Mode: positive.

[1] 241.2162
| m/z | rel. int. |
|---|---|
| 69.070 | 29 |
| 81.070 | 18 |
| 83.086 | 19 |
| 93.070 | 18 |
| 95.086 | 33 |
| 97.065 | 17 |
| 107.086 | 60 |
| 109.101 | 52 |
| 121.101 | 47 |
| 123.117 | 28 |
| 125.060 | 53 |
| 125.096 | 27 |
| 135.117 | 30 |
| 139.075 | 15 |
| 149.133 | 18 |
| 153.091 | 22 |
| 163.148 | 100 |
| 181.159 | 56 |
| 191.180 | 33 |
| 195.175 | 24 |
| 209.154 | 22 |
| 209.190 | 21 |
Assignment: Likely formula C15H28O2 ([M+H]+, ion C15H29O2+). Estimated probability 0.92. Retention time: 1320 s.
Assigned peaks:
69.070: C5H9+
81.070: C6H9+
83.086: C6H11+
93.070: C7H9+
95.086: C7H11+
97.065: C6H9O+
107.086: C8H11+
109.101: C8H13+
121.101: C9H13+
123.117: C9H15+
125.096: C8H13O+
163.148: C12H19+ loss of C3H10O2
181.159: C12H21O+ loss of C3H8O
191.180: C14H23+ loss of CH6O2
195.175: C13H23O+ loss of C2H6O
209.190: C14H25O+ loss of CH4O

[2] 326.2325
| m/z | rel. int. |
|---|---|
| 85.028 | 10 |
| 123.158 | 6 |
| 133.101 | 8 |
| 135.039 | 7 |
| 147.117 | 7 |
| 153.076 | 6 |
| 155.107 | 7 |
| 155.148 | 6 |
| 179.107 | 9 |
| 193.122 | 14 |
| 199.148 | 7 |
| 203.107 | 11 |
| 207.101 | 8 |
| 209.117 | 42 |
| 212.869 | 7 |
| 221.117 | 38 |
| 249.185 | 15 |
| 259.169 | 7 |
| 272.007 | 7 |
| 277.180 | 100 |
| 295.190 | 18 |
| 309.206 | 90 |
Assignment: Likely formula C18H28O4 ([M+NH4]+, ion C18H32NO4+). Estimated probability 0.96. Retention time: 1319 s.
Assigned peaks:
85.028: C4H5O2+
133.101: C10H13+
147.117: C11H15+
155.107: C9H15O2+
179.107: C11H15O2+
193.122: C12H17O2+
199.148: C15H19+
209.117: C12H17O3+
249.185: C16H25O2+ loss of C2H7NO2
259.169: C17H23O2+ loss of CH9NO2
277.180: C17H25O3+ loss of CH7NO
295.190: C17H27O4+ loss of CH5N
309.206: C18H29O4+ loss of NH3

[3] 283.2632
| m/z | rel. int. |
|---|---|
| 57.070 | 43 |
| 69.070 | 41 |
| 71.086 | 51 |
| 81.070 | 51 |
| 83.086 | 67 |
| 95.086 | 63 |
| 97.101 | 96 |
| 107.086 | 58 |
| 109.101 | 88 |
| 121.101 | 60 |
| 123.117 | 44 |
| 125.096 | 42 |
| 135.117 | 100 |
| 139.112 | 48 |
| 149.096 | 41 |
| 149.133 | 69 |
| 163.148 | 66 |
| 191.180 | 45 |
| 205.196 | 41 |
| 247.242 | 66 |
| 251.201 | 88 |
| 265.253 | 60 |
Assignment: The ion is C18H35O2+. Estimated probability 1.00. Retention time: 1345 s.
Assigned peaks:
57.070: C4H9+
69.070: C5H9+
71.086: C5H11+
81.070: C6H9+
83.086: C6H11+
95.086: C7H11+
97.101: C7H13+
107.086: C8H11+
109.101: C8H13+
121.101: C9H13+
123.117: C9H15+
125.096: C8H13O+
135.117: C10H15+
139.112: C9H15O+
149.133: C11H17+
205.196: C15H25+ loss of C3H10O2
247.242: C18H31+ loss of 2 H2O
265.253: C18H33O+ loss of H2O

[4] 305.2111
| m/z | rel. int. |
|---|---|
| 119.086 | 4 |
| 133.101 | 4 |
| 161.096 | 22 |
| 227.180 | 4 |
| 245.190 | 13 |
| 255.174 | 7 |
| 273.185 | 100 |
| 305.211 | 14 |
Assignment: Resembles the [M+H-2H2O]+ spectrum of Butaprost (CCCC1(C(O)CC=CC2C(O)CC(=O)C2CCCCCCC(=O)OC)CCC1, m/z 373.2737); the precursor differs by -C5H8. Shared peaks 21, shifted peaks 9. Ion formula C19H29O3+. The scaffold is a hypothesis. Retention time: 1321 s.
Assigned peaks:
119.086: C9H11+
133.101: C10H13+
161.096: C11H13O+
227.180: C17H23+ loss of C2H6O3
245.190: C17H25O+ loss of C2H4O2
255.174: C18H23O+ loss of CH6O2
273.185: C18H25O2+ loss of CH4O
305.211: C19H29O3+ (precursor)

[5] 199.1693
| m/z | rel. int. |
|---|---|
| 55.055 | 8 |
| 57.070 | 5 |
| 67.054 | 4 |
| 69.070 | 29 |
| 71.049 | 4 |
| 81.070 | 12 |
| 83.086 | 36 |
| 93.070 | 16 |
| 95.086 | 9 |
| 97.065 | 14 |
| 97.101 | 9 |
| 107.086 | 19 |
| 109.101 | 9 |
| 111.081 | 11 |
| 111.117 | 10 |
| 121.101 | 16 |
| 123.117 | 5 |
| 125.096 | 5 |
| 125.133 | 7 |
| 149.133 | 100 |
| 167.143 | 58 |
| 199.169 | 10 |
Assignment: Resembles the [M+H]+ spectrum of Dodecanedioic acid (O=C(O)CCCCCCCCCCC(=O)O, m/z 231.1591); the precursor differs by -O2. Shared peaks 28, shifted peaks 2. That gives C12H22O2 ([M+H]+). Most simply two oxygens fewer, position undetermined. Treat the relationship as a lead only. Retention time: 1298 s.
Assigned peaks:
55.055: C4H7+
57.070: C4H9+
67.054: C5H7+
69.070: C5H9+
71.049: C4H7O+
81.070: C6H9+
83.086: C6H11+
93.070: C7H9+
95.086: C7H11+
97.065: C6H9O+
97.101: C7H13+
107.086: C8H11+ loss of C4H12O2
109.101: C8H13+ loss of C4H10O2
111.081: C7H11O+ loss of C5H12O
121.101: C9H13+ loss of C3H10O2
123.117: C9H15+ loss of C3H8O2
125.096: C8H13O+ loss of C4H10O
125.133: C9H17+ loss of C3H6O2
149.133: C11H17+ loss of CH6O2
167.143: C11H19O+ loss of CH4O
199.169: C12H23O2+ (precursor)

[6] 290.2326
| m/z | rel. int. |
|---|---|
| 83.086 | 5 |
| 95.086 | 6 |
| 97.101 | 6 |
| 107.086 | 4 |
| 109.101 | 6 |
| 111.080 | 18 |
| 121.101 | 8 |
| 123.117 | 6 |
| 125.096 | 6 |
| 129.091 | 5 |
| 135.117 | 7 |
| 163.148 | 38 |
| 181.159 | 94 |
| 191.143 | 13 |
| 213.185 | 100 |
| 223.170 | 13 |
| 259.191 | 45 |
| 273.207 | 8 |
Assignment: Likely formula C15H28O4 ([M+NH4]+, ion C15H32NO4+). Estimated probability 0.98. Retention time: 1317 s.
Structure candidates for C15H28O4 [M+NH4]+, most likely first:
dimethyl 2-methyldodecanedioate, COC(=O)CCCCCCCCCC(C)C(=O)OC 0.06
dimethyl 2,4,6,8-tetramethylnonanedioate, COC(=O)C(C)CC(C)CC(C)CC(C)C(=O)OC 0.05
something else 0.89
Assigned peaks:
83.086: C6H11+
95.086: C7H11+
97.101: C7H13+
107.086: C8H11+
109.101: C8H13+
111.080: C7H11O+
121.101: C9H13+
123.117: C9H15+
125.096: C8H13O+
129.091: C7H13O2+
135.117: C10H15+
163.148: C12H19+
181.159: C12H21O+
191.143: C13H19O+ loss of C2H13NO3
213.185: C13H25O2+ loss of C2H7NO2
223.170: C14H23O2+ loss of CH9NO2
259.191: C14H27O4+ loss of CH5N
273.207: C15H29O4+ loss of NH3

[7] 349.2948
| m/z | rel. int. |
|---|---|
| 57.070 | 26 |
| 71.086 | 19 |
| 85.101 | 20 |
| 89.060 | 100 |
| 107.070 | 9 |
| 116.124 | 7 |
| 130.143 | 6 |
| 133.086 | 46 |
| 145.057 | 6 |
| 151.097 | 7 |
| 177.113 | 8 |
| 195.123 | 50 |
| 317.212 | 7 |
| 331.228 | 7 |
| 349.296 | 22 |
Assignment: The ion is C19H41O5+. Estimated probability 1.00. Retention time: 1338 s.
Assigned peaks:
57.070: C4H9+
71.086: C5H11+
85.101: C6H13+
107.070: C4H11O3+
151.097: C6H15O4+
195.123: C8H19O5+
349.296: C19H41O5+ (precursor)

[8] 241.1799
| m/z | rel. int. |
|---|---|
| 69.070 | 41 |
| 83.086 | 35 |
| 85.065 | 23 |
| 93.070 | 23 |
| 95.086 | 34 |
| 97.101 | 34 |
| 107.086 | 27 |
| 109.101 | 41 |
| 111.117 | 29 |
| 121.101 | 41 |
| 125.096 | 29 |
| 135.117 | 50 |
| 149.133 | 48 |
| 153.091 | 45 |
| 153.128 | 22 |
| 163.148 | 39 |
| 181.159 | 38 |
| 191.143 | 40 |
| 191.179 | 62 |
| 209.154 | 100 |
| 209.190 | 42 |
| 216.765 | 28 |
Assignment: Level 3: related to FA 14:1, with +O -H2 (+13.9793 Da). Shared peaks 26, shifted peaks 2. That gives C14H24O3 ([M+H]+). The scaffold is a hypothesis. Retention time: 1260 s.
Assigned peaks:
69.070: C5H9+
83.086: C6H11+
85.065: C5H9O+
93.070: C7H9+
95.086: C7H11+
97.101: C7H13+
107.086: C8H11+
109.101: C8H13+
111.117: C8H15+
121.101: C9H13+
125.096: C8H13O+
135.117: C10H15+
149.133: C11H17+ loss of C3H8O3
153.091: C9H13O2+ loss of C5H12O
153.128: C10H17O+ loss of C4H8O2

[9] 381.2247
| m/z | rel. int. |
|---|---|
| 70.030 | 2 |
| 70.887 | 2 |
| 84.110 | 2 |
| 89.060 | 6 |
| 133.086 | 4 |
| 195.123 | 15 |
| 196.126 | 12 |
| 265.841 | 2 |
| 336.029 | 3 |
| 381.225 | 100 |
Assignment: The ion is C19H34NaO6+. Another ion of the same compound would help confirm this. Estimated probability 0.93. Retention time: 1334 s.
Assigned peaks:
89.060: C4H9O2+
133.086: C6H13O3+
195.123: C8H19O5+
381.225: C19H34NaO6+ (precursor)

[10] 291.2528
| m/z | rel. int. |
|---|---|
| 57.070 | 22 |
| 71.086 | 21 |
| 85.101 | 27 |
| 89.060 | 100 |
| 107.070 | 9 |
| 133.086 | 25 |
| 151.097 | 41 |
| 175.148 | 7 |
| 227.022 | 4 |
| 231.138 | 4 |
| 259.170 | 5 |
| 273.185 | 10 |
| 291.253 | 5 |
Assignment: Likely formula C16H34O4 ([M+H]+, ion C16H35O4+). Likely class: Organooxygen compounds. Estimated probability 0.93. Retention time: 1271 s.
Structure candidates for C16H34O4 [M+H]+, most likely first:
2-[2-(2-decoxyethoxy)ethoxy]ethanol, CCCCCCCCCCOCCOCCOCCO 0.30
2-[2-[2-(8-methylnonoxy)ethoxy]ethoxy]ethanol, CC(C)CCCCCCCOCCOCCOCCO 0.16
2-[2-[2-(7-methylnonoxy)ethoxy]ethoxy]ethanol, CCC(C)CCCCCCOCCOCCOCCO 0.06
2-[2-[2-(3-methylnonoxy)ethoxy]ethoxy]ethanol, CCCCCCC(C)CCOCCOCCOCCO 0.06
something else 0.42
Assigned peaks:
57.070: C4H9+
71.086: C5H11+
85.101: C6H13+
107.070: C4H11O3+
151.097: C6H15O4+
175.148: C13H19+
291.253: C16H35O4+ (precursor)

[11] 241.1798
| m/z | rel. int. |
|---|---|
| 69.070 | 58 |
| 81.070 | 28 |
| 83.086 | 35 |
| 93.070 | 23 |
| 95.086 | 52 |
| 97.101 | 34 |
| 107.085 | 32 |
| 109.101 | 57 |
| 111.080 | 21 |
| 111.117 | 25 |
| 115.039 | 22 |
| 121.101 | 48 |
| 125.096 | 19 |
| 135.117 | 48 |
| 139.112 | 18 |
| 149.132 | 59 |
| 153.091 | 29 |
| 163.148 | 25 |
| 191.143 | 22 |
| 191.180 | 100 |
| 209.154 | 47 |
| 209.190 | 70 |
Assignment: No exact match. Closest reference: FA 14:1 ([M+H]+ 227.2006), shifted by +13.9793 (+O -H2). (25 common, 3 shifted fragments) Formula C14H24O3, [M+H]+. The link is tentative. Retention time: 1281 s.
Assigned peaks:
69.070: C5H9+
81.070: C6H9+
83.086: C6H11+
93.070: C7H9+
95.086: C7H11+
97.101: C7H13+
107.085: C8H11+
109.101: C8H13+
111.080: C7H11O+
111.117: C8H15+
121.101: C9H13+
125.096: C8H13O+
135.117: C10H15+
139.112: C9H15O+
149.132: C11H17+ loss of C3H8O3
153.091: C9H13O2+ loss of C5H12O

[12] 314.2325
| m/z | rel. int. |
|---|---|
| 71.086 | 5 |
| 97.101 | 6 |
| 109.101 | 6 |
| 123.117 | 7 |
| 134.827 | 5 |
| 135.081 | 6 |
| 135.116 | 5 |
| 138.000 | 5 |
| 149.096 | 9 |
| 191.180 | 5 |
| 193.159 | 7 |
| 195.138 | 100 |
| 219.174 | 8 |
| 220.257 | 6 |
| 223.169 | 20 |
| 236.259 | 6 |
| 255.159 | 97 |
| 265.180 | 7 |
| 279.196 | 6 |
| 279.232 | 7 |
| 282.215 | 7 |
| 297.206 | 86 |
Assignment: The ion is C17H32NO4+. Estimated probability 0.99. Retention time: 1269 s.
Assigned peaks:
71.086: C5H11+
97.101: C7H13+
109.101: C8H13+
123.117: C9H15+
135.081: C9H11O+
135.116: C10H15+
149.096: C10H13O+
191.180: C14H23+
193.159: C13H21O+
195.138: C12H19O2+
219.174: C15H23O+ loss of C2H9NO3
223.169: C14H23O2+ loss of C3H9NO2
255.159: C14H23O4+ loss of C3H9N
265.180: C16H25O3+ loss of CH7NO
279.196: C17H27O3+ loss of H2O + NH3
297.206: C17H29O4+ loss of NH3

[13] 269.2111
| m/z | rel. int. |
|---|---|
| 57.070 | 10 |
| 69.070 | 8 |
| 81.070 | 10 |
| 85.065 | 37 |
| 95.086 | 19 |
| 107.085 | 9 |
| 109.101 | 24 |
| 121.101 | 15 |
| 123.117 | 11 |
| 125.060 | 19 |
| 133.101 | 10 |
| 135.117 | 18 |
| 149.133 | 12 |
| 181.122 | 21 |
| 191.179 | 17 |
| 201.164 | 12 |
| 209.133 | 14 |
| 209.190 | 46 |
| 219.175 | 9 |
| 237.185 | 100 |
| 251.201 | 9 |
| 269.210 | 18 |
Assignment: The ion is C16H29O3+. Estimated probability 1.00. Retention time: 1331 s.
Assigned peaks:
57.070: C4H9+
69.070: C5H9+
81.070: C6H9+
85.065: C5H9O+
95.086: C7H11+
107.085: C8H11+
109.101: C8H13+
121.101: C9H13+
123.117: C9H15+
125.060: C7H9O2+
133.101: C10H13+
135.117: C10H15+
149.133: C11H17+
181.122: C11H17O2+ loss of C5H12O
191.179: C14H23+ loss of C2H6O3
201.164: C15H21+ loss of CH8O3
209.190: C14H25O+ loss of C2H4O2
219.175: C15H23O+ loss of CH6O2
237.185: C15H25O2+ loss of CH4O
251.201: C16H27O2+ loss of H2O
269.210: C16H29O3+ (precursor)

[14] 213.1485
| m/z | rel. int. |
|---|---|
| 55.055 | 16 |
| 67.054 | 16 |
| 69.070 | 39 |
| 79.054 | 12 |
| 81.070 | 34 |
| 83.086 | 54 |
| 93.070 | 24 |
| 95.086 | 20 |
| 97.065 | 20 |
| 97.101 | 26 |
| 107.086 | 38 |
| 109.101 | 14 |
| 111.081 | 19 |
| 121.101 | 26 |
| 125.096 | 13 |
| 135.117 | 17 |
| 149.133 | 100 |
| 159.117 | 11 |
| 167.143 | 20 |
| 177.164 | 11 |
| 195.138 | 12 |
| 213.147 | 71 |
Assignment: Putatively Dodecanedioic acid (C12H22O4, [M+H-H2O]+): C(=O)(O)CCCCCCCCCCC(=O)O Chain isomers are possible. Retention time: 1301 s.
Assigned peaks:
55.055: C4H7+
67.054: C5H7+
69.070: C5H9+
79.054: C6H7+
81.070: C6H9+
83.086: C6H11+
93.070: C7H9+
95.086: C7H11+
97.065: C6H9O+
97.101: C7H13+
107.086: C8H11+
109.101: C8H13+
111.081: C7H11O+
121.101: C9H13+ loss of C3H8O3
125.096: C8H13O+ loss of C4H8O2
135.117: C10H15+ loss of C2H6O3
149.133: C11H17+ loss of CH2O2 + H2O
159.117: C12H15+ loss of 3 H2O
167.143: C11H19O+ loss of CH2O2
195.138: C12H19O2+ loss of H2O
213.147: C12H21O3+ (precursor)

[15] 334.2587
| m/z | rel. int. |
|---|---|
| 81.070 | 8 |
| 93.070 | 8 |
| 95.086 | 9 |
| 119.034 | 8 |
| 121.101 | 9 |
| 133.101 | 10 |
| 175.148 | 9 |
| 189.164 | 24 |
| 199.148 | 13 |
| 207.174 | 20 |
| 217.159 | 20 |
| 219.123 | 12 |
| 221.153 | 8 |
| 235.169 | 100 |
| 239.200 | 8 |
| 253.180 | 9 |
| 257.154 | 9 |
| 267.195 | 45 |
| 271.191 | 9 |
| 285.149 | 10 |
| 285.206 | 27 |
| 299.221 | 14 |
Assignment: Likely formula C17H32O5 ([M+NH4]+, ion C17H36NO5+). Estimated probability 0.98. Retention time: 1253 s.
Assigned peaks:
81.070: C6H9+
93.070: C7H9+
95.086: C7H11+
119.034: C4H7O4+
121.101: C9H13+
133.101: C10H13+
175.148: C13H19+
189.164: C14H21+
207.174: C14H23O+
217.159: C15H21O+
219.123: C10H19O5+
221.153: C14H21O2+
235.169: C15H23O2+ loss of C2H13NO3
239.200: C15H27O2+ loss of C2H9NO3
253.180: C15H25O3+ loss of C2H11NO2
267.195: C16H27O3+ loss of CH9NO2
271.191: C15H27O4+ loss of C2H9NO
285.206: C16H29O4+ loss of CH7NO
299.221: C17H31O4+ loss of H2O + NH3

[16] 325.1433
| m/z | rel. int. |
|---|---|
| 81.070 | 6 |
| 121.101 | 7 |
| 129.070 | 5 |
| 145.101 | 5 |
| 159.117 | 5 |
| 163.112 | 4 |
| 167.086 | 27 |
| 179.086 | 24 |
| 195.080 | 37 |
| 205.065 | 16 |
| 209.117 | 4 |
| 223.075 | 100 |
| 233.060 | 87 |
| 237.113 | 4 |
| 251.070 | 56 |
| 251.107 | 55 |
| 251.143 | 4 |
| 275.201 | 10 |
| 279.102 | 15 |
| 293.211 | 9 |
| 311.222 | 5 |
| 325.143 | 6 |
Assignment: Likely formula C20H20O4 ([M+H]+, ion C20H21O4+). Estimated probability 0.94. Retention time: 1270 s.
Structure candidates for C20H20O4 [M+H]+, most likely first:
diethyl (E)-2,3-diphenylbut-2-enedioate, CCOC(=O)C(=C(C(=O)OCC)c1ccccc1)c1ccccc1 0.34
something else 0.66
Assigned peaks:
81.070: C6H9+
121.101: C9H13+
129.070: C10H9+
145.101: C11H13+
159.117: C12H15+
163.112: C11H15O+
167.086: C13H11+
179.086: C14H11+
195.080: C14H11O+
205.065: C15H9O+
209.117: C12H17O3+
223.075: C15H11O2+
237.113: C13H17O4+ loss of C7H4
251.070: C16H11O3+ loss of C4H10O
251.107: C17H15O2+ loss of C3H6O2
251.143: C18H19O+ loss of C2H2O3
279.102: C18H15O3+ loss of C2H6O
325.143: C20H21O4+ (precursor)

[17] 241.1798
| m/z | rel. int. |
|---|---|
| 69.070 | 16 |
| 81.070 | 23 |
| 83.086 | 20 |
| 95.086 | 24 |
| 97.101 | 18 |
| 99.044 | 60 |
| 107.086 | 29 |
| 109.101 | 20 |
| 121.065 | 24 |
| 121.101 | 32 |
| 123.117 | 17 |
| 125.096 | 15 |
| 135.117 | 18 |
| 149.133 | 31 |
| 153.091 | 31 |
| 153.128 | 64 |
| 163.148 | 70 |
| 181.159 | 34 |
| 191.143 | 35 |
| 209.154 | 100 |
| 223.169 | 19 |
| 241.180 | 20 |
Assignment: The ion is C14H25O3+. Estimated probability 1.00. Retention time: 1238 s.
Assigned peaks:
69.070: C5H9+
81.070: C6H9+
83.086: C6H11+
95.086: C7H11+
97.101: C7H13+
99.044: C5H7O2+
107.086: C8H11+
109.101: C8H13+
121.065: C8H9O+
121.101: C9H13+
123.117: C9H15+
125.096: C8H13O+
135.117: C10H15+
149.133: C11H17+ loss of C3H8O3
153.091: C9H13O2+ loss of C5H12O
153.128: C10H17O+ loss of C4H8O2
163.148: C12H19+ loss of C2H6O3
181.159: C12H21O+ loss of C2H4O2
191.143: C13H19O+ loss of CH6O2
209.154: C13H21O2+ loss of CH4O
223.169: C14H23O2+ loss of H2O
241.180: C14H25O3+ (precursor)

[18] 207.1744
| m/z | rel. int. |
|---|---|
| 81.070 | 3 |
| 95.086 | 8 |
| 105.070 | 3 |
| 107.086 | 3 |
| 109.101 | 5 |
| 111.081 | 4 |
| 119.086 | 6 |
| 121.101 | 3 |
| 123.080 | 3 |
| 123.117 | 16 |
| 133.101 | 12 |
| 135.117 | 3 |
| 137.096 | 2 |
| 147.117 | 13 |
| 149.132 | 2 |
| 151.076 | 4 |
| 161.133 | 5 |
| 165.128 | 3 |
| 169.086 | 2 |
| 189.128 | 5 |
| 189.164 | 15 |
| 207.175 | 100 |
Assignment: The ion is C14H23O+. Estimated probability 1.00. Retention time: 1238 s.
Assigned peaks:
81.070: C6H9+
95.086: C7H11+
105.070: C8H9+
107.086: C8H11+
109.101: C8H13+ loss of C6H10O
111.081: C7H11O+ loss of C7H12
119.086: C9H11+ loss of C5H12O
121.101: C9H13+ loss of C5H10O
123.080: C8H11O+ loss of C6H12
123.117: C9H15+ loss of C5H8O
133.101: C10H13+ loss of C4H10O
135.117: C10H15+ loss of C4H8O
137.096: C9H13O+ loss of C5H10
147.117: C11H15+ loss of C3H8O
149.132: C11H17+ loss of C3H6O
161.133: C12H17+ loss of C2H6O
165.128: C11H17O+ loss of C3H6
189.164: C14H21+ loss of H2O
207.175: C14H23O+ (precursor)

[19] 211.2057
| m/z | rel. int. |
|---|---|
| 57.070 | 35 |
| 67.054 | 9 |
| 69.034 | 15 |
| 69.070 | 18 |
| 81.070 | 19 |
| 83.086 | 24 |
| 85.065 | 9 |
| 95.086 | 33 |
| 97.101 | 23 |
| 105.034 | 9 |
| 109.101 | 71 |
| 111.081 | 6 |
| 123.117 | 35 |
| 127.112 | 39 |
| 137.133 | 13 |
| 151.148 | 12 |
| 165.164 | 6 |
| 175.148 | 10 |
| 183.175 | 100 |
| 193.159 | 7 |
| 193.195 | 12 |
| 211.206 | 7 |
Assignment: The ion is C14H27O+. Estimated probability 1.00. Retention time: 1316 s.
Assigned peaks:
57.070: C4H9+
67.054: C5H7+
69.034: C4H5O+
69.070: C5H9+
81.070: C6H9+
83.086: C6H11+
85.065: C5H9O+
95.086: C7H11+
97.101: C7H13+
109.101: C8H13+
111.081: C7H11O+
123.117: C9H15+ loss of C5H12O
127.112: C8H15O+ loss of C6H12
137.133: C10H17+ loss of C4H10O
151.148: C11H19+ loss of C3H8O
165.164: C12H21+ loss of C2H6O
183.175: C12H23O+ loss of C2H4
193.195: C14H25+ loss of H2O
211.206: C14H27O+ (precursor)

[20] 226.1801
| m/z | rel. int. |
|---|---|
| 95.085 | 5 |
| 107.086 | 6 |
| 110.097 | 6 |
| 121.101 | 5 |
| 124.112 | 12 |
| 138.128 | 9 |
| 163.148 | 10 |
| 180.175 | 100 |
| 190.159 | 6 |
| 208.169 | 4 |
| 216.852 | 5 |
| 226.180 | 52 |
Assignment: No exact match. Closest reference: 1-Amino-4-ethylcyclohexanecarboxylic acid, CCC1CCC(N)(C(=O)O)CC1 ([M+H]+ 172.1332), shifted by +54.0470 (+C4H6). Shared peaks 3, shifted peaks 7. That gives C13H23NO2 ([M+H]+). The formula is firmer than the structure. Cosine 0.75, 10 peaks. Retention time: 1276 s.
Assigned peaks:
95.085: C7H11+
107.086: C8H11+
110.097: C7H12N+
121.101: C9H13+
138.128: C9H16N+ loss of C4H8O2
163.148: C12H19+ loss of CH5NO2
180.175: C12H22N+ loss of CH2O2
226.180: C13H24NO2+ (precursor)

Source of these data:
Source given for the study: environmental samples
Study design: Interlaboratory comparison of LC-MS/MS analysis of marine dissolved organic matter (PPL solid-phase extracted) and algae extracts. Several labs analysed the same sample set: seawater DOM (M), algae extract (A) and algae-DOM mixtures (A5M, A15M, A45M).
Method: laboratory 24
Material: algae extract 5% in marine DOM
Extract: PPL solid-phase extraction
Study: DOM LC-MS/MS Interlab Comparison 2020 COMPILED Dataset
